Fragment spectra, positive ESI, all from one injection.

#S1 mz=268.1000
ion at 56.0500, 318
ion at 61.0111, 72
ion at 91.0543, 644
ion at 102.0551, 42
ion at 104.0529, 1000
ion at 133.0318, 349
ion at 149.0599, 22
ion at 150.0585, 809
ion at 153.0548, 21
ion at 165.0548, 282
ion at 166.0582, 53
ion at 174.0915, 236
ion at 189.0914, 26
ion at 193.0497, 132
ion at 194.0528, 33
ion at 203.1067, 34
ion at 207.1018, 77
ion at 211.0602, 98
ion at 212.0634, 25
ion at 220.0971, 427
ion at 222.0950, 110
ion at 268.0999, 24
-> C13H17NO3S, [M+H]+, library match (level 2). SMILES C(CC(NC(=O)Cc1ccccc1)C(=O)O)SC. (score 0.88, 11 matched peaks). RT = 189 s.
Fragment ions: 56.0500 C3H6N+; 61.0111 C2H5S+; 91.0543 C7H7+ benzyl/tropylium; 102.0551 C4H8NO2+; 104.0529 C4H10NS+; 133.0318 C5H9O2S+; 150.0585 C5H12NO2S+; 174.0915 C11H12NO+; 220.0971 C12H14NO3+; 222.0950 C12H16NOS+; 268.0999 C13H18NO3S+ (precursor)

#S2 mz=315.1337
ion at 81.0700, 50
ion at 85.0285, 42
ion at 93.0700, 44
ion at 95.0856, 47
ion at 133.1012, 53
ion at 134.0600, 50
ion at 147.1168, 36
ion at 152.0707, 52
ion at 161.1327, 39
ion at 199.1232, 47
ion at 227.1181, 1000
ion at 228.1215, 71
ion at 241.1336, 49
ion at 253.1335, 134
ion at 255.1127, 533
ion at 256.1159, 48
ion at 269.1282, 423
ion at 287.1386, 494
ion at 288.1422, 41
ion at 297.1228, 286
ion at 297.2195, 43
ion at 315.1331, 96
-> Ion C17H19N2O4+, likely [M+H]+ of C17H18N2O4; structure open. Estimated probability 0.80. RT = 194 s.
Fragment ions: 81.0700 C6H9+; 85.0285 C4H5O2+; 93.0700 C7H9+; 95.0856 C7H11+; 133.1012 C10H13+; 134.0600 C8H8NO+; 152.0707 C8H10NO2+; 199.1232 C13H15N2+; 227.1181 C14H15N2O+; 241.1336 C15H17N2O+; 253.1335 C16H17N2O+; 255.1127 C15H15N2O2+; 269.1282 C16H17N2O2+; 287.1386 C16H19N2O3+; 297.1228 C17H17N2O3+; 315.1331 C17H19N2O4+ (precursor)
Structure candidates for C17H18N2O4 [M+H]+, most likely first: C=CC1=C(C)C(=O)NC1=Cc1[nH]c(C=O)c(CCC(=O)O)c1C (0.27); C=CC1=C(C)C(=Cc2[nH]c(C=O)c(CCC(=O)O)c2C)NC1=O (0.06); other (0.67)

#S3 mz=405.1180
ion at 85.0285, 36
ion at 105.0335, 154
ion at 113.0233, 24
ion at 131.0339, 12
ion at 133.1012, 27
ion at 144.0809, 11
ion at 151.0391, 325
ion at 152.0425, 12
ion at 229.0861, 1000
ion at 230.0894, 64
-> Ion C20H21O9+, likely [M+H]+ of C20H20O9; structure open. Estimated probability 0.99. RT = 189 s.
Fragment ions: 105.0335 C7H5O+; 151.0391 C8H7O3+; 229.0861 C14H13O3+
Structure candidates for C20H20O9 [M+H]+, most likely first: COc1ccc(C(=O)c2ccccc2)c(OC2OC(C(=O)O)C(O)C(O)C2O)c1 (in silico) (0.20); other (0.80)

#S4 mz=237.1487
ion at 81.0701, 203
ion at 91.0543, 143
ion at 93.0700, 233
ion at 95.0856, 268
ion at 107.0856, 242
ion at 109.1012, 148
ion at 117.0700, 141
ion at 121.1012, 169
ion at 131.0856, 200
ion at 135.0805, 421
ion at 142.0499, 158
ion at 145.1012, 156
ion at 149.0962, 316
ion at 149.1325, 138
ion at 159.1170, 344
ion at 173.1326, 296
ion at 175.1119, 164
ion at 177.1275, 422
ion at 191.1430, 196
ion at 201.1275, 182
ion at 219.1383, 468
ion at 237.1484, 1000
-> Composition C14H21O3+; not identified further. Estimated probability 1.00. RT = 195 s.
Fragment ions: 81.0701 C6H9+; 91.0543 C7H7+; 93.0700 C7H9+; 95.0856 C7H11+; 107.0856 C8H11+; 109.1012 C8H13+; 117.0700 C9H9+; 121.1012 C9H13+; 131.0856 C10H11+; 135.0805 C9H11O+; 145.1012 C11H13+; 149.0962 C10H13O+; 149.1325 C11H17+; 159.1170 C12H15+; 173.1326 C13H17+; 175.1119 C12H15O+; 177.1275 C12H17O+; 191.1430 C13H19O+; 201.1275 C14H17O+; 219.1383 C14H19O2+; 237.1484 C14H21O3+ (precursor)

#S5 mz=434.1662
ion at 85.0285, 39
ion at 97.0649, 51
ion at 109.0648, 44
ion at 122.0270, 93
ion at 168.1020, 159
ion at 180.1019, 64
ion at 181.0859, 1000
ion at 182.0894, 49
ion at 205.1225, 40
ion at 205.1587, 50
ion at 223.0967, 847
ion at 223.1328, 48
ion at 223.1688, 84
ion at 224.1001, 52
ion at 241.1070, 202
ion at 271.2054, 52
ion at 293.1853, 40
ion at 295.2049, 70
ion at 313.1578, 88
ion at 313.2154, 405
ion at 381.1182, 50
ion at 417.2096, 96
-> Ion C18H28NO11+, likely [M+NH4]+ of C18H24O11; structure open. Estimated probability 0.93. RT = 195 s.
Fragment ions: 97.0649 C6H9O+; 109.0648 C7H9O+; 168.1020 C9H14NO2+; 180.1019 C10H14NO2+; 181.0859 C10H13O3+; 205.1587 C14H21O+; 223.0967 C12H15O4+; 223.1328 C13H19O3+; 223.1688 C14H23O2+; 241.1070 C12H17O5+; 381.1182 C18H21O9+

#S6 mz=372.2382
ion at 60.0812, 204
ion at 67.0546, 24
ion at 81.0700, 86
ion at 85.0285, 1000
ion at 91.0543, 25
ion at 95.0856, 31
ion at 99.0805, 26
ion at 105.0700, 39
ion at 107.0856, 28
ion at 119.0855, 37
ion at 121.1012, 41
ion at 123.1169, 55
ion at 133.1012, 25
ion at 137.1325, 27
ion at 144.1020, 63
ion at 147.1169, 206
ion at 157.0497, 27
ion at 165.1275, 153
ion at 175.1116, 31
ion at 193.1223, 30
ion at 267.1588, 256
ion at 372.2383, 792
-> [M+H]+ of CAR 12:2;O2, C19H33NO6 (rule-based lipid annotation). RT = 190 s.
Fragment ions: 60.0812 C3H10N+; 81.0700 C6H9+; 85.0285 C4H5O2+; 121.1012 C9H13+; 123.1169 C9H15+; 144.1020 C7H14NO2+; 147.1169 C11H15+; 165.1275 C11H17O+; 267.1588 C15H23O4+; 372.2383 C19H34NO6+ (precursor)

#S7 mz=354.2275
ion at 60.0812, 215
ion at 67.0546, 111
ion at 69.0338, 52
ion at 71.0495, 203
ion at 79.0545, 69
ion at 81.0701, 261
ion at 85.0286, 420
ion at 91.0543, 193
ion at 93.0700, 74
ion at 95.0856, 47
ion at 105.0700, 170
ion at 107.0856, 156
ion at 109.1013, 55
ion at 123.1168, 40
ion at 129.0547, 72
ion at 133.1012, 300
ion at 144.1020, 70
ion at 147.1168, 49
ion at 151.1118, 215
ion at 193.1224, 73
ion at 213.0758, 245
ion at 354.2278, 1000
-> Level 3: CAR 12:3;O | C19H31NO5 | [M+H]+. RT = 196 s.
Fragment ions: 60.0812 C3H10N+; 67.0546 C5H7+; 69.0338 C4H5O+; 71.0495 C4H7O+; 79.0545 C6H7+; 81.0701 C6H9+; 85.0286 C4H5O2+; 91.0543 C7H7+; 93.0700 C7H9+; 95.0856 C7H11+; 105.0700 C8H9+; 107.0856 C8H11+; 109.1013 C8H13+; 123.1168 C9H15+; 129.0547 C6H9O3+; 133.1012 C10H13+; 144.1020 C7H14NO2+; 147.1168 C11H15+; 151.1118 C10H15O+; 193.1224 C12H17O2+; 213.0758 C10H13O5+; 354.2278 C19H32NO5+ (precursor)

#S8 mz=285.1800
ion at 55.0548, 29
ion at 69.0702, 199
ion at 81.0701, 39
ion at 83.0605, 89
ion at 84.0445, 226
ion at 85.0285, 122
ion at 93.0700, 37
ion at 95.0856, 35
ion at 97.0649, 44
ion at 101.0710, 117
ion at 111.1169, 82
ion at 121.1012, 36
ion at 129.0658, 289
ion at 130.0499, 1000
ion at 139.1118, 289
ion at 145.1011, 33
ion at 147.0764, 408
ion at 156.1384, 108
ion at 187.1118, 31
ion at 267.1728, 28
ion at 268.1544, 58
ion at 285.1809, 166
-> Composition C14H25N2O4+; not identified further. Estimated probability 1.00. RT = 192 s.
Fragment ions: 69.0702 C5H9+; 83.0605 C4H7N2+; 84.0445 C4H6NO+; 85.0285 C4H5O2+; 97.0649 C6H9O+; 101.0710 C4H9N2O+; 111.1169 C8H15+; 129.0658 C5H9N2O2+; 130.0499 C5H8NO3+; 139.1118 C9H15O+; 147.0764 C5H11N2O3+; 156.1384 C9H18NO+; 268.1544 C14H22NO4+; 285.1809 C14H25N2O4+ (precursor)

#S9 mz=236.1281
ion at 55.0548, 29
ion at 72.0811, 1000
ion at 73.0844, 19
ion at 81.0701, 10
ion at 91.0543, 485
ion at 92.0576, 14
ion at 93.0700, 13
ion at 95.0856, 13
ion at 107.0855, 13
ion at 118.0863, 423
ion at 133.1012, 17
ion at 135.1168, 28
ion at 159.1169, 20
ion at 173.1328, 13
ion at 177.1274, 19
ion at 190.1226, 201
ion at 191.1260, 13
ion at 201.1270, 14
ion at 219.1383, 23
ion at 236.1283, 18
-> C13H17NO3, [M+H]+, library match (level 2). SMILES CC(C)C(NC(=O)Cc1ccccc1)C(=O)O. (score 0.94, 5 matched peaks). RT = 189 s.
Fragment ions: 55.0548 C4H7+; 72.0811 C4H10N+ valine immonium; 91.0543 C7H7+ benzyl/tropylium; 118.0863 C5H12NO2+; 190.1226 C12H16NO+; 236.1283 C13H18NO3+ (precursor)

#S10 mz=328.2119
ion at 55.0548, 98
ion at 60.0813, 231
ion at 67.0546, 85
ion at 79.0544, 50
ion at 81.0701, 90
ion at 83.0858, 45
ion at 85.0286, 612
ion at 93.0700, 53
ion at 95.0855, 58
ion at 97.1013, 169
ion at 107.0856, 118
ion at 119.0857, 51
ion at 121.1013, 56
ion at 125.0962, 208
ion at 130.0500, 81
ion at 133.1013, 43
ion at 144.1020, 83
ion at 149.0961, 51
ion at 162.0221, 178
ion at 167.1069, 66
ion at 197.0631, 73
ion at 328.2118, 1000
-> [M+H]+ of CAR 10:2;O, C17H29NO5 (rule-based lipid annotation). RT = 191 s.
Fragment ions: 55.0548 C4H7+; 60.0813 C3H10N+; 67.0546 C5H7+; 79.0544 C6H7+; 81.0701 C6H9+; 83.0858 C6H11+; 85.0286 C4H5O2+; 93.0700 C7H9+; 95.0855 C7H11+; 97.1013 C7H13+; 107.0856 C8H11+; 119.0857 C9H11+; 121.1013 C9H13+; 125.0962 C8H13O+; 130.0500 C5H8NO3+; 133.1013 C10H13+; 144.1020 C7H14NO2+; 149.0961 C10H13O+; 167.1069 C10H15O2+; 328.2118 C17H30NO5+ (precursor)

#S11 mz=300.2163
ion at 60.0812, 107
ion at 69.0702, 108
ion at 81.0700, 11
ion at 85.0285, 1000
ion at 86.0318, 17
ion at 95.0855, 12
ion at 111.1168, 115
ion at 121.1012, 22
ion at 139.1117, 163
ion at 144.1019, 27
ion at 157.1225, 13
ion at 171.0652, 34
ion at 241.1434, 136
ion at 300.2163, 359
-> Level 3: CAR 9:1 | C16H29NO4 | [M+H]+. RT = 190 s.
Fragment ions: 60.0812 C3H10N+; 69.0702 C5H9+; 85.0285 C4H5O2+; 111.1168 C8H15+; 139.1117 C9H15O+; 241.1434 C13H21O4+; 300.2163 C16H30NO4+ (precursor)

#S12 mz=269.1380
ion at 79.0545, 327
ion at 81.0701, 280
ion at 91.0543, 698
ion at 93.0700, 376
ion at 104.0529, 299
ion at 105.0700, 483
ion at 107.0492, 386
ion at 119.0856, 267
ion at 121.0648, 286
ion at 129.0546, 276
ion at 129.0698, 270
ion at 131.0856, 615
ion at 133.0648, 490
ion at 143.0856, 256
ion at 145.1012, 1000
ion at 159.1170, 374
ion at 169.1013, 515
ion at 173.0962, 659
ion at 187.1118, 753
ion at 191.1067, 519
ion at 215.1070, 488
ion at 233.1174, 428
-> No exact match. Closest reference: Verrucarol, CC1=CC2OC3CC(O)C(C)(C2(CO)CC1)C31CO1 ([M+H]+ 267.1591), shifted by +1.9793 (+O -CH2). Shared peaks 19, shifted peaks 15. That gives C14H20O5 ([M+H]+). The scaffold is a hypothesis. RT = 192 s.
Fragment ions: 79.0545 C6H7+; 81.0701 C6H9+; 91.0543 C7H7+; 93.0700 C7H9+; 105.0700 C8H9+; 107.0492 C7H7O+; 119.0856 C9H11+; 121.0648 C8H9O+; 129.0546 C6H9O3+; 129.0698 C10H9+; 131.0856 C10H11+; 133.0648 C9H9O+; 143.0856 C11H11+; 145.1012 C11H13+; 159.1170 C12H15+; 169.1013 C13H13+; 173.0962 C12H13O+; 187.1118 C13H15O+; 191.1067 C12H15O2+; 215.1070 C14H15O2+; 233.1174 C14H17O3+

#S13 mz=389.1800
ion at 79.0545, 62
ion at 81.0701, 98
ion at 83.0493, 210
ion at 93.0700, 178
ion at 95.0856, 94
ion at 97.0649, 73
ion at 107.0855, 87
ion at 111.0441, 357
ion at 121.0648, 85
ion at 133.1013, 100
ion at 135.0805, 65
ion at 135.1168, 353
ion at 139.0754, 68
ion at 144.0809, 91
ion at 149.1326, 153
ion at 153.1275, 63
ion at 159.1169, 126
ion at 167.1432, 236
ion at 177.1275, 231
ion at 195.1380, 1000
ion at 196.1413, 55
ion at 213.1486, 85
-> Composition C18H29O9+; not identified further. Estimated probability 0.99. RT = 193 s.
Fragment ions: 79.0545 C6H7+; 81.0701 C6H9+; 83.0493 C5H7O+; 93.0700 C7H9+; 95.0856 C7H11+; 97.0649 C6H9O+; 107.0855 C8H11+; 111.0441 C6H7O2+; 121.0648 C8H9O+; 133.1013 C10H13+; 135.0805 C9H11O+; 135.1168 C10H15+; 139.0754 C8H11O2+; 149.1326 C11H17+; 153.1275 C10H17O+; 159.1169 C12H15+; 167.1432 C11H19O+; 177.1275 C12H17O+; 195.1380 C12H19O2+; 213.1486 C12H21O3+

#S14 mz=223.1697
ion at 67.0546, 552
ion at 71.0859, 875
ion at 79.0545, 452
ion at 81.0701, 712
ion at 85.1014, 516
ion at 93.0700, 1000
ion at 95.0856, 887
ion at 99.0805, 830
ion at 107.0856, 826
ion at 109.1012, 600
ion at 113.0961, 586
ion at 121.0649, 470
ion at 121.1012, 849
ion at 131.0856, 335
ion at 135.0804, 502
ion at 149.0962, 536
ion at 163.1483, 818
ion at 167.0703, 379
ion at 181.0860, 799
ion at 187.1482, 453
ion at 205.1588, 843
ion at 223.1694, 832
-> Composition C14H23O2+; not identified further. Estimated probability 1.00. RT = 190 s.
Fragment ions: 67.0546 C5H7+; 71.0859 C5H11+; 79.0545 C6H7+; 81.0701 C6H9+; 85.1014 C6H13+; 93.0700 C7H9+; 95.0856 C7H11+; 99.0805 C6H11O+; 107.0856 C8H11+; 109.1012 C8H13+; 113.0961 C7H13O+; 121.0649 C8H9O+; 121.1012 C9H13+; 135.0804 C9H11O+; 149.0962 C10H13O+; 163.1483 C12H19+; 187.1482 C14H19+; 205.1588 C14H21O+; 223.1694 C14H23O2+ (precursor)

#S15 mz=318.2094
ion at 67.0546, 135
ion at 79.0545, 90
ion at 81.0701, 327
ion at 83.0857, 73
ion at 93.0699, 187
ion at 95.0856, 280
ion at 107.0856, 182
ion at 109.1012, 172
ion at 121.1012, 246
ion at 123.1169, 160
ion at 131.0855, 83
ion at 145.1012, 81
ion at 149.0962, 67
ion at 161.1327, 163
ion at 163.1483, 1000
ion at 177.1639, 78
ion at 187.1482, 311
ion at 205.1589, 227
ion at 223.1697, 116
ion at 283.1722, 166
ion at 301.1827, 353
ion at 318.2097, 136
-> Composition C16H32NO3S+; not identified further. Estimated probability 0.91. RT = 194 s.
Fragment ions: 67.0546 C5H7+; 79.0545 C6H7+; 81.0701 C6H9+; 83.0857 C6H11+; 93.0699 C7H9+; 95.0856 C7H11+; 107.0856 C8H11+; 109.1012 C8H13+; 121.1012 C9H13+; 123.1169 C9H15+; 131.0855 C10H11+; 145.1012 C11H13+; 149.0962 C10H13O+; 161.1327 C12H17+; 163.1483 C12H19+; 177.1639 C13H21+; 187.1482 C14H19+; 205.1589 C14H21O+; 223.1697 C14H23O2+; 283.1722 C16H27O2S+; 301.1827 C16H29O3S+; 318.2097 C16H32NO3S+ (precursor)

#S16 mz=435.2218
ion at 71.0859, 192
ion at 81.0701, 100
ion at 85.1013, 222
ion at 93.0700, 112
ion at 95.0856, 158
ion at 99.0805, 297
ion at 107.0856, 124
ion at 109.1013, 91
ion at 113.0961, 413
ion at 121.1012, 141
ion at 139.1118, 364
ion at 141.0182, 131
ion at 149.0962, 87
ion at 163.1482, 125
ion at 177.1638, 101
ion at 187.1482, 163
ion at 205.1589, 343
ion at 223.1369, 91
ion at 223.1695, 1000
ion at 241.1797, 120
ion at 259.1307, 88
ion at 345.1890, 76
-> Ion C20H35O10+, likely [M+H]+ of C20H34O10; structure open. Class: Fatty Acyls. Estimated probability 0.91. RT = 191 s.
Fragment ions: 71.0859 C5H11+; 81.0701 C6H9+; 85.1013 C6H13+; 93.0700 C7H9+; 95.0856 C7H11+; 99.0805 C6H11O+; 107.0856 C8H11+; 109.1013 C8H13+; 113.0961 C7H13O+; 121.1012 C9H13+; 139.1118 C9H15O+; 141.0182 C6H5O4+; 149.0962 C10H13O+; 163.1482 C12H19+; 177.1638 C13H21+; 187.1482 C14H19+; 205.1589 C14H21O+; 223.1695 C14H23O2+; 241.1797 C14H25O3+

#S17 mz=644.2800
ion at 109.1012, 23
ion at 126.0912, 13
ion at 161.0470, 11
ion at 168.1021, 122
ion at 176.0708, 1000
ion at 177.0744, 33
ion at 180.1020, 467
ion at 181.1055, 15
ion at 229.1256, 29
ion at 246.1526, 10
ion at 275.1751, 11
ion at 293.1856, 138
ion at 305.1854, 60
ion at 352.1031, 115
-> Not annotated. RT = 192 s

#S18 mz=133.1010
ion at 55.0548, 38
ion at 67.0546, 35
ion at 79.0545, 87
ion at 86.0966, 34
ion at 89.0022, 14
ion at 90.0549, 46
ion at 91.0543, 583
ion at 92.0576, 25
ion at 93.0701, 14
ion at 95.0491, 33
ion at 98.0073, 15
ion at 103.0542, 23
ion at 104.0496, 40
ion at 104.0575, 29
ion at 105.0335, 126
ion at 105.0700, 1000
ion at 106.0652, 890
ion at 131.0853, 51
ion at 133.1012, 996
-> Composition C10H13+; not identified further. Estimated probability 1.00. RT = 195 s.
Fragment ions: 79.0545 C6H7+; 91.0543 C7H7+; 105.0700 C8H9+; 133.1012 C10H13+ (precursor)

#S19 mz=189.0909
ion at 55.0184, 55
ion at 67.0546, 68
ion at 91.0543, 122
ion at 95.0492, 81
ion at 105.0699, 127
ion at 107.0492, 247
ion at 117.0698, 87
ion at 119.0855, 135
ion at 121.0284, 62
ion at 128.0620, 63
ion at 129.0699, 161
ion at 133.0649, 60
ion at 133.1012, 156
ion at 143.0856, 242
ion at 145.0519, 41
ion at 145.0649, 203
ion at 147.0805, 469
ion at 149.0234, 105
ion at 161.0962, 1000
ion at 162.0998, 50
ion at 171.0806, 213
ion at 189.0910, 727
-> Composition C12H13O2+; not identified further. Estimated probability 1.00. RT = 192 s.
Fragment ions: 55.0184 C3H3O+; 67.0546 C5H7+; 91.0543 C7H7+; 95.0492 C6H7O+; 105.0699 C8H9+; 107.0492 C7H7O+; 117.0698 C9H9+; 119.0855 C9H11+; 121.0284 C7H5O2+; 129.0699 C10H9+; 133.0649 C9H9O+; 133.1012 C10H13+; 143.0856 C11H11+; 145.0649 C10H9O+; 147.0805 C10H11O+; 161.0962 C11H13O+; 171.0806 C12H11O+; 189.0910 C12H13O2+ (precursor)

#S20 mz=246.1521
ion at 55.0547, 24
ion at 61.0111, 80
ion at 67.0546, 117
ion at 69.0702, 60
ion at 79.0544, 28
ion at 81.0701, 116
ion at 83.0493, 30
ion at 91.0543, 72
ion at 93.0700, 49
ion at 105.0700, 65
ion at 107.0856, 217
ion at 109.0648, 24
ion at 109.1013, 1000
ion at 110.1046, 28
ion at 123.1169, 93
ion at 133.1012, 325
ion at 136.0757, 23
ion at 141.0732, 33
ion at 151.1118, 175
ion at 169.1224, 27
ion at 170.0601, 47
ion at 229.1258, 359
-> Composition C12H24NO2S+; not identified further. Estimated probability 0.97. RT = 193 s.
Fragment ions: 61.0111 C2H5S+; 67.0546 C5H7+; 69.0702 C5H9+; 81.0701 C6H9+; 91.0543 C7H7+; 93.0700 C7H9+; 105.0700 C8H9+; 107.0856 C8H11+; 109.1013 C8H13+; 123.1169 C9H15+; 133.1012 C10H13+; 151.1118 C10H15O+; 229.1258 C12H21O2S+

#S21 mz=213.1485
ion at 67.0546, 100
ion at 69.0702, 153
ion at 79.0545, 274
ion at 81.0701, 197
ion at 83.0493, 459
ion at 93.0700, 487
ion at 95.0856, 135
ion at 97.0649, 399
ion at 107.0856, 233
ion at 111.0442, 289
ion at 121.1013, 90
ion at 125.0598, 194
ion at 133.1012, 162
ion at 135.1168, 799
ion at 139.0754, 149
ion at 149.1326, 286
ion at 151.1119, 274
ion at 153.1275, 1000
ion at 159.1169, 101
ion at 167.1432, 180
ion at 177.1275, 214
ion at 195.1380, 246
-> Composition C12H21O3+; not identified further. Estimated probability 1.00. RT = 191 s.
Fragment ions: 67.0546 C5H7+; 69.0702 C5H9+; 79.0545 C6H7+; 81.0701 C6H9+; 83.0493 C5H7O+; 93.0700 C7H9+; 95.0856 C7H11+; 97.0649 C6H9O+; 107.0856 C8H11+; 111.0442 C6H7O2+; 121.1013 C9H13+; 125.0598 C7H9O2+; 133.1012 C10H13+; 135.1168 C10H15+; 139.0754 C8H11O2+; 149.1326 C11H17+; 151.1119 C10H15O+; 153.1275 C10H17O+; 159.1169 C12H15+; 167.1432 C11H19O+; 177.1275 C12H17O+; 195.1380 C12H19O2+

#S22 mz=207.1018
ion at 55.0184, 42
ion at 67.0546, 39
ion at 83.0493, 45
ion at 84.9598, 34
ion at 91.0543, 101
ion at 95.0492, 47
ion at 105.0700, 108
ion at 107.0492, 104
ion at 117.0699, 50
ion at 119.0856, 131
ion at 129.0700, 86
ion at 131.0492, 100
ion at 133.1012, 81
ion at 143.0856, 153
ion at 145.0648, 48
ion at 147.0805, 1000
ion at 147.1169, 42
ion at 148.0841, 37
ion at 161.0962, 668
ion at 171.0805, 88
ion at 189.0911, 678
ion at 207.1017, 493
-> Composition C12H15O3+; not identified further. Possibly formed in the source. Estimated probability 1.00. RT = 192 s.
Fragment ions: 55.0184 C3H3O+; 83.0493 C5H7O+; 91.0543 C7H7+; 95.0492 C6H7O+; 105.0700 C8H9+; 107.0492 C7H7O+; 117.0699 C9H9+; 119.0856 C9H11+; 129.0700 C10H9+; 131.0492 C9H7O+; 133.1012 C10H13+; 143.0856 C11H11+; 145.0648 C10H9O+; 147.0805 C10H11O+; 161.0962 C11H13O+; 171.0805 C12H11O+; 189.0911 C12H13O2+; 207.1017 C12H15O3+ (precursor)

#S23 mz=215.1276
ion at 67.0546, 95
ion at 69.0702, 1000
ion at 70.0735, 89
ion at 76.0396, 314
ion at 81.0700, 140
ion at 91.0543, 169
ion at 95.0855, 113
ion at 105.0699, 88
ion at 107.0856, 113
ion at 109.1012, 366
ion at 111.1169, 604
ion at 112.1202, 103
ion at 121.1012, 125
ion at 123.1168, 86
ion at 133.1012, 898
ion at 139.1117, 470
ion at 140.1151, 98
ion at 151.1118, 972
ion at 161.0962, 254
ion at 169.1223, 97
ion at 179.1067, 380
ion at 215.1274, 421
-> Ion C11H19O4+, likely [M+H]+ of C11H18O4; structure open. Estimated probability 0.96. RT = 195 s.
Fragment ions: 67.0546 C5H7+; 69.0702 C5H9+; 81.0700 C6H9+; 91.0543 C7H7+; 95.0855 C7H11+; 105.0699 C8H9+; 107.0856 C8H11+; 109.1012 C8H13+; 111.1169 C8H15+; 121.1012 C9H13+; 123.1168 C9H15+; 133.1012 C10H13+; 139.1117 C9H15O+; 151.1118 C10H15O+; 161.0962 C11H13O+; 169.1223 C10H17O2+; 179.1067 C11H15O2+; 215.1274 C11H19O4+ (precursor)

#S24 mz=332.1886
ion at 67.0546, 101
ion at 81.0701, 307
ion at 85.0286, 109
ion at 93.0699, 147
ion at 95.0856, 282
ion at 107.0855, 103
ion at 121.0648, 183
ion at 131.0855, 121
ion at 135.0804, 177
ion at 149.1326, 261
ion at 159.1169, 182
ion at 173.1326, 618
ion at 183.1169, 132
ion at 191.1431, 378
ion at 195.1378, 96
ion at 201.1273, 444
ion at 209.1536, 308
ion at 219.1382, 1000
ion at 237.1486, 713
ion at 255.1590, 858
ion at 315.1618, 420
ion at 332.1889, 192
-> Composition C16H30NO4S+; not identified further. Estimated probability 0.90. RT = 195 s.
Fragment ions: 67.0546 C5H7+; 81.0701 C6H9+; 85.0286 C4H5O2+; 93.0699 C7H9+; 95.0856 C7H11+; 107.0855 C8H11+; 121.0648 C8H9O+; 131.0855 C10H11+; 135.0804 C9H11O+; 149.1326 C11H17+; 159.1169 C12H15+; 173.1326 C13H17+; 183.1169 C14H15+; 191.1431 C13H19O+; 195.1378 C12H19O2+; 201.1273 C14H17O+; 209.1536 C13H21O2+; 219.1382 C14H19O2+; 237.1486 C14H21O3+; 255.1590 C14H23O4+; 315.1618 C16H27O4S+; 332.1889 C16H30NO4S+ (precursor)

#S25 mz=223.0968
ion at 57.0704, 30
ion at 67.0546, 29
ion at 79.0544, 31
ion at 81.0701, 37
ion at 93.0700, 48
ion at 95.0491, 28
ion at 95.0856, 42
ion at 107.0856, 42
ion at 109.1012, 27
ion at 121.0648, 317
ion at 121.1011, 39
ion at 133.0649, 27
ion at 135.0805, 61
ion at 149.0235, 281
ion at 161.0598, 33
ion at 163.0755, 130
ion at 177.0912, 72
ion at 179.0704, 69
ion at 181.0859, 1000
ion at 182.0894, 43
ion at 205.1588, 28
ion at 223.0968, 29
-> Composition C12H15O4+; not identified further. Possibly formed in the source. Estimated probability 1.00. RT = 192 s.
Fragment ions: 93.0700 C7H9+; 95.0856 C7H11+; 107.0856 C8H11+; 121.0648 C8H9O+; 135.0805 C9H11O+; 149.0235 C8H5O3+; 163.0755 C10H11O2+; 177.0912 C11H13O2+; 179.0704 C10H11O3+; 181.0859 C10H13O3+; 223.0968 C12H15O4+ (precursor)

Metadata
Organism: Homo sapiens
Acquired on: Q Exactive
Material: urine
Clinical group: healthy
Extract: methanol
Method: C18 positive ESI, Q Exactive
Title: Amerindians UrbanizationGradient
Accession: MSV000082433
